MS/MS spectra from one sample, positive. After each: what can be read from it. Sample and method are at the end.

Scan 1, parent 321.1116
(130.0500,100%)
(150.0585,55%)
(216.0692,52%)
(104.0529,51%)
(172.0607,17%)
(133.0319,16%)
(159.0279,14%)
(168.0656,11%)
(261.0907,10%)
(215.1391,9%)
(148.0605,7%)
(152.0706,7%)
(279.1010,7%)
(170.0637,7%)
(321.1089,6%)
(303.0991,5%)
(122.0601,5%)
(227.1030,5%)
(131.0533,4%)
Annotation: Ion C12H21N2O6S+, likely [M+H]+ of C12H20N2O6S; structure open. Likely class: Carboxylic acids and derivatives. tR 83 s.
Peak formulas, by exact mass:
104.0529 = C4H10NS+
122.0601 = C7H8NO+
130.0500 = C5H8NO3+
133.0319 = C5H9O2S+
148.0605 = C5H10NO4+
150.0585 = C5H12NO2S+
152.0706 = C8H10NO2+
168.0656 = C8H10NO3+
170.0637 = C8H12NOS+
172.0607 = C7H10NO4+
215.1391 = C10H19N2O3+
216.0692 = C9H14NO3S+
227.1030 = C10H15N2O4+ loss of C2H6O2S
261.0907 = C10H17N2O4S+ loss of C2H4O2
279.1010 = C10H19N2O5S+ loss of C2H2O
321.1089 = precursor
Possible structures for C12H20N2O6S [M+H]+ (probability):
CSCCC(NC(=O)CCC(NC(C)=O)C(=O)O)C(=O)O (in silico) 0.22
none of these 0.78

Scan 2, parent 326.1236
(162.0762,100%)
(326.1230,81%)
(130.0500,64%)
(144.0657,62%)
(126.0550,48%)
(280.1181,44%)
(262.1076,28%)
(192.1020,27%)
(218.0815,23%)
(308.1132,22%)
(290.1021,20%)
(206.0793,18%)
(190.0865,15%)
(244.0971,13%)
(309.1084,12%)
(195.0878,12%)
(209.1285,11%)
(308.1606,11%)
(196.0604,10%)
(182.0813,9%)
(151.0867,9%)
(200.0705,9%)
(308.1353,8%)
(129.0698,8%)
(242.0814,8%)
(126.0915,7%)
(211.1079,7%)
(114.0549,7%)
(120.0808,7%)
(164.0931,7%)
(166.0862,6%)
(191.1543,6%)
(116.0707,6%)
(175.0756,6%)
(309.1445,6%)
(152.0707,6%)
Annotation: Ion C15H20NO7+, likely [M+H]+ of C15H19NO7; structure open. tR 83 s.
Peak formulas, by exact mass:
114.0549 = C5H8NO2+
116.0707 = C5H10NO2+
120.0808 = C8H10N+
126.0550 = C6H8NO2+
126.0915 = C7H12NO+
129.0698 = C10H9+
130.0500 = C5H8NO3+
144.0657 = C6H10NO3+
152.0707 = C8H10NO2+
162.0762 = C6H12NO4+
166.0862 = C9H12NO2+
175.0756 = C11H11O2+
182.0813 = C9H12NO3+
190.0865 = C11H12NO2+
192.1020 = C11H14NO2+
196.0604 = C9H10NO4+
200.0705 = C12H10NO2+
218.0815 = C12H12NO3+
242.0814 = C14H12NO3+ loss of CH8O4
244.0971 = C14H14NO3+ loss of CH6O4
262.1076 = C14H16NO4+ loss of CH2O2 + H2O
280.1181 = C14H18NO5+ loss of CH2O2
290.1021 = C15H16NO5+ loss of 2 H2O
308.1132 = C15H18NO6+ loss of H2O
326.1230 = precursor
Possible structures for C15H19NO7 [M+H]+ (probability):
O=C(O)CCCC(NC(Cc1ccc(O)cc1)C(=O)O)C(=O)O 0.32
O=CC(NC(=O)C=Cc1ccc(O)cc1)C(O)C(O)C(O)CO (in silico) 0.06
O=C(O)C(Cc1ccccc1)N=CC1(O)OCC(O)C(O)C1O 0.05
none of these 0.57

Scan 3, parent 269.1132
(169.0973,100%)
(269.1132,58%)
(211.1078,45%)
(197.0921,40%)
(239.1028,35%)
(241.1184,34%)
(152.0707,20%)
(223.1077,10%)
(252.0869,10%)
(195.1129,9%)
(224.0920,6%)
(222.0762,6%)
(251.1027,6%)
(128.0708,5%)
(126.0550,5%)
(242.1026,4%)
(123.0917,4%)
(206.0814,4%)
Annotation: Ion formula C12H17N2O5+; adduct and structure open. tR 86 s.
Peak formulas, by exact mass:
123.0917 = C7H11N2+
126.0550 = C6H8NO2+
128.0708 = C6H10NO2+
152.0707 = C8H10NO2+
169.0973 = C8H13N2O2+
195.1129 = C10H15N2O2+ loss of C2H2O3
197.0921 = C9H13N2O3+ loss of C3H4O2
206.0814 = C11H12NO3+ loss of CH5NO2
211.1078 = C10H15N2O3+ loss of C2H2O2
222.0762 = C11H12NO4+ loss of CH5NO
223.1077 = C11H15N2O3+ loss of CH2O2
224.0920 = C11H14NO4+ loss of CH3NO
239.1028 = C11H15N2O4+ loss of CH2O
241.1184 = C11H17N2O4+ loss of CO
242.1026 = C11H16NO5+ loss of HCN
251.1027 = C12H15N2O4+ loss of H2O
252.0869 = C12H14NO5+ loss of NH3
269.1132 = precursor

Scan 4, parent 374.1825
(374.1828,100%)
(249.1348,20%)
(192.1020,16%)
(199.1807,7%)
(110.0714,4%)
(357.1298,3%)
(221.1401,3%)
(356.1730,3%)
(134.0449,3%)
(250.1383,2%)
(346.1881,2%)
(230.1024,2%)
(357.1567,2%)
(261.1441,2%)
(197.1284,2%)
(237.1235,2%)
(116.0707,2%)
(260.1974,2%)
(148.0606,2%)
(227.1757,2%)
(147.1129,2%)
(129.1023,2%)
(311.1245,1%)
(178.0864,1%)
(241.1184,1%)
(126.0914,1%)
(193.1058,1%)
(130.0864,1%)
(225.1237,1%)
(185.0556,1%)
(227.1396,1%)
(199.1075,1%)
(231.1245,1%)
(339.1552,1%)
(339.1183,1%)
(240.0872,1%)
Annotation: Ion C18H24N5O4+, likely [M+H]+ of C18H23N5O4; structure open. tR 86 s.
Peak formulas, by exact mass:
110.0714 = C5H8N3+
116.0707 = C5H10NO2+
126.0914 = C7H12NO+
129.1023 = C6H13N2O+
130.0864 = C6H12NO2+
134.0449 = C4H8NO4+
147.1129 = C6H15N2O2+
148.0606 = C5H10NO4+
178.0864 = C10H12NO2+
185.0556 = C7H9N2O4+
192.1020 = C11H14NO2+
197.1284 = C10H17N2O2+
199.1075 = C9H15N2O3+
225.1237 = C11H17N2O3+
227.1396 = C11H19N2O3+
231.1245 = C12H15N4O+
237.1235 = C12H17N2O3+
241.1184 = C11H17N2O4+
249.1348 = C12H17N4O2+
346.1881 = C17H24N5O3+ loss of CO
356.1730 = C18H22N5O3+ loss of H2O
357.1567 = C18H21N4O4+ loss of NH3
374.1828 = precursor

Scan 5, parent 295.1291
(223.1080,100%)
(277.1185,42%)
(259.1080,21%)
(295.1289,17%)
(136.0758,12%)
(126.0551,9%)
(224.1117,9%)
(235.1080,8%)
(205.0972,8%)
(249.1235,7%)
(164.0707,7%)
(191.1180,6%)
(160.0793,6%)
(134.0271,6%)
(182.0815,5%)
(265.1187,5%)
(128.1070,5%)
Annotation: Ion formula C14H19N2O5+; adduct and structure open. tR 88 s.
Peak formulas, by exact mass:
126.0551 = C6H8NO2+
128.1070 = C7H14NO+
136.0758 = C8H10NO+
164.0707 = C9H10NO2+
182.0815 = C9H12NO3+
191.1180 = C11H15N2O+
205.0972 = C11H13N2O2+ loss of C3H6O3
223.1080 = C11H15N2O3+ loss of C3H4O2
235.1080 = C12H15N2O3+ loss of C2H4O2
249.1235 = C13H17N2O3+ loss of CH2O2
259.1080 = C14H15N2O3+ loss of 2 H2O
265.1187 = C13H17N2O4+ loss of CH2O
277.1185 = C14H17N2O4+ loss of H2O
295.1289 = precursor

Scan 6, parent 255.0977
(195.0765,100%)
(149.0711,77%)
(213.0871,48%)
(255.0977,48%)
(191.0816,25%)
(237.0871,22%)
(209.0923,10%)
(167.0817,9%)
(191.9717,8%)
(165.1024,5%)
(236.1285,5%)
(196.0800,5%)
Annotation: Ion formula C11H15N2O5+; adduct and structure open. Likely class: Carboxylic acids and derivatives. tR 89 s.
Peak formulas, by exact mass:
149.0711 = C8H9N2O+
165.1024 = C9H13N2O+ loss of C2H2O4
167.0817 = C8H11N2O2+ loss of C3H4O3
191.0816 = C10H11N2O2+ loss of CH2O2 + H2O
195.0765 = C9H11N2O3+ loss of C2H4O2
209.0923 = C10H13N2O3+ loss of CH2O2
213.0871 = C9H13N2O4+ loss of C2H2O
237.0871 = C11H13N2O4+ loss of H2O
255.0977 = precursor

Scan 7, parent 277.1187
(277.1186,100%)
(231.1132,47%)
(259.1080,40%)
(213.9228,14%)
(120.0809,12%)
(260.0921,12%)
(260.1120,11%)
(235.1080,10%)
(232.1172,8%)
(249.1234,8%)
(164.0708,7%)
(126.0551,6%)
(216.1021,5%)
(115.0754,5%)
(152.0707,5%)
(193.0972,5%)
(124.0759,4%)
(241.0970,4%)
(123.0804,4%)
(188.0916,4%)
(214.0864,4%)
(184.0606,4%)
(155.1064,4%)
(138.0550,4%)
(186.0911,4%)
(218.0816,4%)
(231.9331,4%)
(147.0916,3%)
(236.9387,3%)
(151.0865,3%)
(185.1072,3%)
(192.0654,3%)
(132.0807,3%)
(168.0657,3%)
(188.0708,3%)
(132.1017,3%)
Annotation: Ion formula C14H17N2O4+; adduct and structure open. tR 92 s.
Peak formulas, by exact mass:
115.0754 = C6H11O2+
120.0809 = C8H10N+
123.0804 = C8H11O+
124.0759 = C7H10NO+
126.0551 = C6H8NO2+
132.0807 = C9H10N+
138.0550 = C7H8NO2+
147.0916 = C9H11N2+
151.0865 = C8H11N2O+
152.0707 = C8H10NO2+
164.0708 = C9H10NO2+
168.0657 = C8H10NO3+
184.0606 = C8H10NO4+ loss of C6H7N
185.1072 = C12H13N2+ loss of C2H4O4
186.0911 = C12H12NO+ loss of C2H5NO3
188.0708 = C11H10NO2+ loss of C3H7NO2
188.0916 = C8H14NO4+ loss of C6H3N
192.0654 = C10H10NO3+ loss of C4H7NO
193.0972 = C10H13N2O2+ loss of C4H4O2
214.0864 = C13H12NO2+ loss of CH5NO2
216.1021 = C13H14NO2+ loss of CH3NO2
218.0816 = C12H12NO3+ loss of C2H5NO
231.1132 = C13H15N2O2+ loss of CH2O2
235.1080 = C12H15N2O3+ loss of C2H2O
241.0970 = C14H13N2O2+ loss of 2 H2O
249.1234 = C13H17N2O3+ loss of CO
259.1080 = C14H15N2O3+ loss of H2O
260.0921 = C14H14NO4+ loss of NH3
277.1186 = precursor

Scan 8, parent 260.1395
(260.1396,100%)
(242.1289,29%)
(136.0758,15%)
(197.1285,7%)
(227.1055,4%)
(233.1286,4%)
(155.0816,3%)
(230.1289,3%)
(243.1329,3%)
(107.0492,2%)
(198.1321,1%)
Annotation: Ion C14H18N3O2+, likely [M+H]+ of C14H17N3O2; structure open. tR 93 s.
Peak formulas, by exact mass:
107.0492 = C7H7O+
136.0758 = C8H10NO+
155.0816 = C7H11N2O2+
227.1055 = C13H13N3O+•
230.1289 = C13H16N3O+ loss of CH2O
233.1286 = C13H17N2O2+ loss of HCN
242.1289 = C14H16N3O+ loss of H2O
260.1396 = precursor

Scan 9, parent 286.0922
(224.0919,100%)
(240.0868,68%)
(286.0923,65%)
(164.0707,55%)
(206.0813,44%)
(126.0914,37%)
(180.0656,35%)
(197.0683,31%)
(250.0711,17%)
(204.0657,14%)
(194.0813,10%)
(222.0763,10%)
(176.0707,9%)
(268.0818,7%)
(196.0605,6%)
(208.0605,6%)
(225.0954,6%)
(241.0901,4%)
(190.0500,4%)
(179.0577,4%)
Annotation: Ion C12H16NO7+, likely [M+H]+ of C12H15NO7; structure open. tR 97 s.
Peak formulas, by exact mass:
126.0914 = C7H12NO+
164.0707 = C9H10NO2+
176.0707 = C10H10NO2+
180.0656 = C9H10NO3+
190.0500 = C10H8NO3+ loss of C2H8O4
194.0813 = C10H12NO3+ loss of C2H4O4
196.0605 = C9H10NO4+ loss of C3H6O3
197.0683 = C9H11NO4+•
204.0657 = C11H10NO3+ loss of CH6O4
206.0813 = C11H12NO3+ loss of CH4O4
208.0605 = C10H10NO4+ loss of C2H6O3
222.0763 = C11H12NO4+ loss of CH2O2 + H2O
224.0919 = C11H14NO4+ loss of CH2O3
240.0868 = C11H14NO5+ loss of CH2O2
250.0711 = C12H12NO5+ loss of 2 H2O
268.0818 = C12H14NO6+ loss of H2O
286.0923 = precursor

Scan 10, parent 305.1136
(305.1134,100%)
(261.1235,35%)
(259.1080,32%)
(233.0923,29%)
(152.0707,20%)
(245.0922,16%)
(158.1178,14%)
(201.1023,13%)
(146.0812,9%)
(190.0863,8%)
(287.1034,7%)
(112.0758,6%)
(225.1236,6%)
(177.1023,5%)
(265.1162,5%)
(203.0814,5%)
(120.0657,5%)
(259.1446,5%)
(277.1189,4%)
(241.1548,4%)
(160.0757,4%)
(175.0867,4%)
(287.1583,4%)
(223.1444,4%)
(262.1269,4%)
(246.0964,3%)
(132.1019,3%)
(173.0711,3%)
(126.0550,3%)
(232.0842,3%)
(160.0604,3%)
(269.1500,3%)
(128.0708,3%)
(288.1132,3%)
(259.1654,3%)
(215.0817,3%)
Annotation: Ion formula C15H17N2O5+; adduct and structure open. tR 107 s.
Peak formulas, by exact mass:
112.0758 = C6H10NO+
120.0657 = C4H10NO3+
126.0550 = C6H8NO2+
128.0708 = C6H10NO2+
146.0812 = C6H12NO3+
152.0707 = C8H10NO2+
160.0604 = C6H10NO4+
160.0757 = C10H10NO+
173.0711 = C10H9N2O+
175.0867 = C10H11N2O+
177.1023 = C10H13N2O+
190.0863 = C11H12NO2+
201.1023 = C12H13N2O+
203.0814 = C11H11N2O2+
215.0817 = C12H11N2O2+ loss of C3H6O3
233.0923 = C12H13N2O3+ loss of C3H4O2
245.0922 = C13H13N2O3+ loss of C2H4O2
259.1080 = C14H15N2O3+ loss of CH2O2
261.1235 = C14H17N2O3+ loss of CO2
277.1189 = C14H17N2O4+ loss of CO
287.1034 = C15H15N2O4+ loss of H2O
305.1134 = precursor

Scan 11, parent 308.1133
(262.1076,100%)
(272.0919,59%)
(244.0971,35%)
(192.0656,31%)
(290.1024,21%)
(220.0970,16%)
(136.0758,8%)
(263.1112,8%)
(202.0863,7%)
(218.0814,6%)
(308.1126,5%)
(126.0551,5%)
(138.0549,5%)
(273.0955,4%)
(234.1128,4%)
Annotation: Ion C15H18NO6+, likely [M+H]+ of C15H17NO6; structure open. tR 114 s.
Peak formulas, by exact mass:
126.0551 = C6H8NO2+
136.0758 = C8H10NO+
138.0549 = C7H8NO2+
192.0656 = C10H10NO3+
202.0863 = C12H12NO2+
218.0814 = C12H12NO3+ loss of C3H6O3
220.0970 = C12H14NO3+ loss of C3H4O3
234.1128 = C13H16NO3+ loss of C2H2O3
244.0971 = C14H14NO3+ loss of CH2O2 + H2O
262.1076 = C14H16NO4+ loss of CH2O2
272.0919 = C15H14NO4+ loss of 2 H2O
290.1024 = C15H16NO5+ loss of H2O
308.1126 = precursor

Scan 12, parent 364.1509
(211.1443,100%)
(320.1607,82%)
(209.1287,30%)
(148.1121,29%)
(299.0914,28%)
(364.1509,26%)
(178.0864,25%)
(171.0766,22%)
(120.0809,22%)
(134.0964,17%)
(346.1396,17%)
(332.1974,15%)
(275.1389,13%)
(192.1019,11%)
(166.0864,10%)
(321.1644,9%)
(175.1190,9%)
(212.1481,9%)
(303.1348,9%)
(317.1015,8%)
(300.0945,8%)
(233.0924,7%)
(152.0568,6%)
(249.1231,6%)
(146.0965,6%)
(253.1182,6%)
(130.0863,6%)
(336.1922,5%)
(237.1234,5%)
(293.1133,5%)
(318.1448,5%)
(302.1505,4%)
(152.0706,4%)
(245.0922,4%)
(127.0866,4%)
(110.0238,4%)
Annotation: Tentative composition C17H22N3O6+. tR 117 s.
Peak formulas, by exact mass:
110.0238 = C5H4NO2+
120.0809 = C8H10N+
127.0866 = C6H11N2O+
130.0863 = C6H12NO2+
134.0964 = C9H12N+
146.0965 = C10H12N+
148.1121 = C10H14N+
152.0706 = C8H10NO2+
166.0864 = C9H12NO2+
171.0766 = C7H11N2O3+
178.0864 = C10H12NO2+
192.1019 = C11H14NO2+
209.1287 = C11H17N2O2+
211.1443 = C11H19N2O2+
233.0924 = C12H13N2O3+
237.1234 = C12H17N2O3+
245.0922 = C13H13N2O3+
249.1231 = C13H17N2O3+
253.1182 = C12H17N2O4+
275.1389 = C15H19N2O3+ loss of C2H3NO3
293.1133 = C14H17N2O5+ loss of C3H5NO
302.1505 = C16H20N3O3+ loss of CH2O3
303.1348 = C16H19N2O4+ loss of CH3NO2
318.1448 = C16H20N3O4+ loss of CH2O2
320.1607 = C16H22N3O4+ loss of CO2
346.1396 = C17H20N3O5+ loss of H2O
364.1509 = precursor
Possible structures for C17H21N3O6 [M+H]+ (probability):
O=C(CNC(=O)OCc1ccccc1)NCC(=O)N1CCCC1C(=O)O 0.13
none of these 0.87

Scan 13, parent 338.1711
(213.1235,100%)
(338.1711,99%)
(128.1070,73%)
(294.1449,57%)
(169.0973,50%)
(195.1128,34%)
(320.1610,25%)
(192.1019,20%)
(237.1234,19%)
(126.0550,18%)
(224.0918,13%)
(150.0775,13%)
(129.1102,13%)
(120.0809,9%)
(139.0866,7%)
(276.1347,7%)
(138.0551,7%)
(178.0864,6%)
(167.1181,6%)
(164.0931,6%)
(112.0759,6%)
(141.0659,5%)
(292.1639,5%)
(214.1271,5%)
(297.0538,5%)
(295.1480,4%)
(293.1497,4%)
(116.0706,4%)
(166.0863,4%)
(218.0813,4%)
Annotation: Ion C16H24N3O5+, likely [M+H]+ of C16H23N3O5; structure open. tR 120 s.
Peak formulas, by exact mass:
112.0759 = C6H10NO+
116.0706 = C5H10NO2+
120.0809 = C8H10N+
126.0550 = C6H8NO2+
128.1070 = C7H14NO+
138.0551 = C7H8NO2+
139.0866 = C7H11N2O+
141.0659 = C6H9N2O2+
166.0863 = C9H12NO2+
167.1181 = C9H15N2O+
169.0973 = C8H13N2O2+
178.0864 = C10H12NO2+
192.1019 = C11H14NO2+
195.1128 = C10H15N2O2+
213.1235 = C10H17N2O3+
218.0813 = C12H12NO3+
224.0918 = C11H14NO4+
237.1234 = C12H17N2O3+
276.1347 = C14H18N3O3+ loss of C2H6O2
293.1497 = C15H21N2O4+ loss of CH3NO
294.1449 = C14H20N3O4+ loss of C2H4O
320.1610 = C16H22N3O4+ loss of H2O
338.1711 = precursor

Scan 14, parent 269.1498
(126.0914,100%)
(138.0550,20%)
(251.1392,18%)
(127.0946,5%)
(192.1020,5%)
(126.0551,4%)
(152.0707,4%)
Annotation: Ion formula C13H21N2O4+; adduct and structure open. tR 124 s.
Peak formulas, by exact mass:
126.0551 = C6H8NO2+
126.0914 = C7H12NO+
138.0550 = C7H8NO2+
152.0707 = C8H10NO2+
192.1020 = C11H14NO2+ loss of C2H7NO2
251.1392 = C13H19N2O3+ loss of H2O

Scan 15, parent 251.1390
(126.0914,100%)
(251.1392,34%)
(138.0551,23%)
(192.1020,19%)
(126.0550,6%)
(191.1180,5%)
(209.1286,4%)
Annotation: Ion formula C13H19N2O3+; adduct and structure open. Co-elutes with scan 14, which gives this ion as a fragment: possibly formed in the source. tR 125 s.
Peak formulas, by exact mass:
126.0550 = C6H8NO2+
126.0914 = C7H12NO+
138.0551 = C7H8NO2+
191.1180 = C11H15N2O+ loss of C2H4O2
192.1020 = C11H14NO2+ loss of C2H5NO
209.1286 = C11H17N2O2+ loss of C2H2O
251.1392 = precursor

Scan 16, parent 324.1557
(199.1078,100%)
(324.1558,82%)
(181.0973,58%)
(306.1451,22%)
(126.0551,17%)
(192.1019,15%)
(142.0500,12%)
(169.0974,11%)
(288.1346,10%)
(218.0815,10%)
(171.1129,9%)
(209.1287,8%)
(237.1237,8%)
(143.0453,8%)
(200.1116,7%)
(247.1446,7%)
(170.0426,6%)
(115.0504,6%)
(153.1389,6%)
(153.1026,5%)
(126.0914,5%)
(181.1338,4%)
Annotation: Ion formula C15H22N3O5+; adduct and structure open. tR 127 s.
Peak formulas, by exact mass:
115.0504 = C4H7N2O2+
126.0551 = C6H8NO2+
126.0914 = C7H12NO+
142.0500 = C6H8NO3+
143.0453 = C5H7N2O3+
153.1026 = C8H13N2O+
153.1389 = C9H17N2+
169.0974 = C8H13N2O2+
171.1129 = C8H15N2O2+
181.0973 = C9H13N2O2+
181.1338 = C10H17N2O+
192.1019 = C11H14NO2+
199.1078 = C9H15N2O3+
209.1287 = C11H17N2O2+
218.0815 = C12H12NO3+
237.1237 = C12H17N2O3+ loss of C3H5NO2
247.1446 = C14H19N2O2+ loss of CH3NO3
288.1346 = C15H18N3O3+ loss of 2 H2O
306.1451 = C15H20N3O4+ loss of H2O
324.1558 = precursor

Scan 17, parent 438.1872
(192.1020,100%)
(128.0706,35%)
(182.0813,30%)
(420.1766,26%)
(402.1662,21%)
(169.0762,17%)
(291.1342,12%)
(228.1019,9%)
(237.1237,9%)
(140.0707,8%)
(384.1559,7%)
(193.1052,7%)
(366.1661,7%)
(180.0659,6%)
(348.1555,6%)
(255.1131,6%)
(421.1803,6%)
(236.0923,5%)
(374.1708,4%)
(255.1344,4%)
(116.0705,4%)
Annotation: Ion C20H28N3O8+, likely [M+H]+ of C20H27N3O8; structure open. tR 128 s.
Peak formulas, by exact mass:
116.0705 = C5H10NO2+
128.0706 = C6H10NO2+
140.0707 = C7H10NO2+
169.0762 = C11H9N2+
180.0659 = C9H10NO3+
182.0813 = C9H12NO3+
192.1020 = C11H14NO2+
228.1019 = C14H14NO2+
236.0923 = C12H14NO4+
237.1237 = C12H17N2O3+
255.1131 = C15H15N2O2+
255.1344 = C12H19N2O4+
291.1342 = C15H19N2O4+
348.1555 = C17H22N3O5+ loss of C3H6O3
366.1661 = C17H24N3O6+ loss of C3H4O2
374.1708 = C19H24N3O5+ loss of CH2O2 + H2O
384.1559 = C20H22N3O5+ loss of 3 H2O
402.1662 = C20H24N3O6+ loss of 2 H2O
420.1766 = C20H26N3O7+ loss of H2O

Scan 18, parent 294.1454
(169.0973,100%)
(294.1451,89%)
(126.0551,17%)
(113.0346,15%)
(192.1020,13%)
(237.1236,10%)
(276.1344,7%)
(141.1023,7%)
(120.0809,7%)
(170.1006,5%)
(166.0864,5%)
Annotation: Ion C14H20N3O4+, likely [M+H]+ of C14H19N3O4; structure open. tR 130 s.
Peak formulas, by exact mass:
113.0346 = C4H5N2O2+
120.0809 = C8H10N+
126.0551 = C6H8NO2+
141.1023 = C7H13N2O+
166.0864 = C9H12NO2+
169.0973 = C8H13N2O2+
192.1020 = C11H14NO2+
237.1236 = C12H17N2O3+ loss of C2H3NO
276.1344 = C14H18N3O3+ loss of H2O
294.1451 = precursor

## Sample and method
Species: Herbiconiux sp. YR403
MS platform: Q Exactive
Preparation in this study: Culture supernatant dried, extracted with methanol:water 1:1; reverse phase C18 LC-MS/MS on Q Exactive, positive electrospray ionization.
Extract: methanol-water (1:1)
Medium: R2A
Method: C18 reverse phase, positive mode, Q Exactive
Material: culture supernatant
Strain: Herbiconiux sp. YR403
Title: Populus trees 153 microbial isolates
